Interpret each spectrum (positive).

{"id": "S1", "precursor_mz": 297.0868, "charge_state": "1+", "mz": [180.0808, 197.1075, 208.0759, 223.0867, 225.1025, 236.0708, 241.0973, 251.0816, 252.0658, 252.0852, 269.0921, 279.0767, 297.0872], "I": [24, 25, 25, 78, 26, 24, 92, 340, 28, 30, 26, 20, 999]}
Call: Ion C16H13N2O4+, likely [M+H]+ of C16H12N2O4; structure open. Confidence 0.89. RT 4.8 min.
Peak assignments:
- m/z 180.0808 C13H10N+
- m/z 197.1075 C13H13N2+
- m/z 208.0759 C14H10NO+
- m/z 223.0867 C14H11N2O+
- m/z 225.1025 C14H13N2O+
- m/z 236.0708 C15H10NO2+
- m/z 241.0973 C14H13N2O2+
- m/z 251.0816 C15H11N2O2+
- m/z 252.0658 C15H10NO3+
- m/z 269.0921 C15H13N2O3+
- m/z 279.0767 C16H11N2O3+
- m/z 297.0872 C16H13N2O4+ precursor

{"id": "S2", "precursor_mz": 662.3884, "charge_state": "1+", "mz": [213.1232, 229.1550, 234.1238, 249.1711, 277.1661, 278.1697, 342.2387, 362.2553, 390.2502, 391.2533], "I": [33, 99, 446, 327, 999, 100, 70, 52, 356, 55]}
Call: No annotation. RT 3.9 min.

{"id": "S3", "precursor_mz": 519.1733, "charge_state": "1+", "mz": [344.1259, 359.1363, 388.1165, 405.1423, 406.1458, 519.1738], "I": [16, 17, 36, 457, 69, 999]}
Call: Ion C26H28N2NaO8+, likely [M+Na]+ of C26H28N2O8; structure open. Confidence 0.97. RT 4.5 min.
Peak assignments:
- m/z 388.1165 C21H19NNaO5+
- m/z 405.1423 C21H22N2NaO5+
- m/z 519.1738 C26H28N2NaO8+ precursor

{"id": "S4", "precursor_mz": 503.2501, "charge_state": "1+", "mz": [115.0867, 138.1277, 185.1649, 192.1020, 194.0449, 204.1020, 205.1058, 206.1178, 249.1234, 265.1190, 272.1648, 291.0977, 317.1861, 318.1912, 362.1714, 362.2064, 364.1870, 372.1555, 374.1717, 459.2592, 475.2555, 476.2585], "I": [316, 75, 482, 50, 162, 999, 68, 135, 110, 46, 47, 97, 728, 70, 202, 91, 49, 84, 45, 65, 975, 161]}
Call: Ion C25H35N4O7+, likely [M+H]+ of C25H34N4O7; structure open. Likely class: Carboxylic acids and derivatives. Confidence 0.99. RT 4.4 min.
Peak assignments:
- m/z 115.0867 C5H11N2O+
- m/z 138.1277 C9H16N+
- m/z 185.1649 C10H21N2O+
- m/z 192.1020 C11H14NO2+
- m/z 194.0449 C9H8NO4+
- m/z 204.1020 C12H14NO2+
- m/z 206.1178 C12H16NO2+
- m/z 249.1234 C13H17N2O3+
- m/z 265.1190 C13H17N2O4+
- m/z 272.1648 C17H22NO2+
- m/z 291.0977 C14H15N2O5+
- m/z 317.1861 C18H25N2O3+
- m/z 362.1714 C18H24N3O5+
- m/z 362.2064 C19H28N3O4+
- m/z 364.1870 C18H26N3O5+
- m/z 372.1555 C19H22N3O5+
- m/z 374.1717 C19H24N3O5+
- m/z 459.2592 C24H35N4O5+
- m/z 475.2555 C24H35N4O6+

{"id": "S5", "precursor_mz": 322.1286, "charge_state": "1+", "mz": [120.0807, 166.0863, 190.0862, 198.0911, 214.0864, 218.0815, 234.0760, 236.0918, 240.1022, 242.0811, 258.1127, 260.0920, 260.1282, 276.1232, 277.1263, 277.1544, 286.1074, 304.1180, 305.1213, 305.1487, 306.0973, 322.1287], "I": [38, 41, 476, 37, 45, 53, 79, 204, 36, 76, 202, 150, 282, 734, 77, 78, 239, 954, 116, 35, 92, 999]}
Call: Ion C16H20NO6+, likely [M+H]+ of C16H19NO6; structure open. Confidence 0.85. RT 3.6 min.
Peak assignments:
- m/z 166.0863 C9H12NO2+
- m/z 190.0862 C11H12NO2+
- m/z 214.0864 C13H12NO2+
- m/z 218.0815 C12H12NO3+
- m/z 234.0760 C12H12NO4+
- m/z 236.0918 C12H14NO4+
- m/z 242.0811 C14H12NO3+
- m/z 258.1127 C15H16NO3+
- m/z 260.0920 C14H14NO4+
- m/z 260.1282 C15H18NO3+
- m/z 276.1232 C15H18NO4+
- m/z 286.1074 C16H16NO4+
- m/z 304.1180 C16H18NO5+
- m/z 306.0973 C15H16NO6+
- m/z 322.1287 C16H20NO6+ precursor

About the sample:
Organism or sample type: Streptomyces sp. BK561
MS platform: Q Exactive
Material: culture supernatant
Strain: Streptomyces sp. BK561
Extract: methanol-water (1:1)
Method: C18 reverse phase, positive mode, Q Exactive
Medium: R2A
Title: Populus trees 153 microbial isolates
Tags: Populus tree, Plant-microbiome
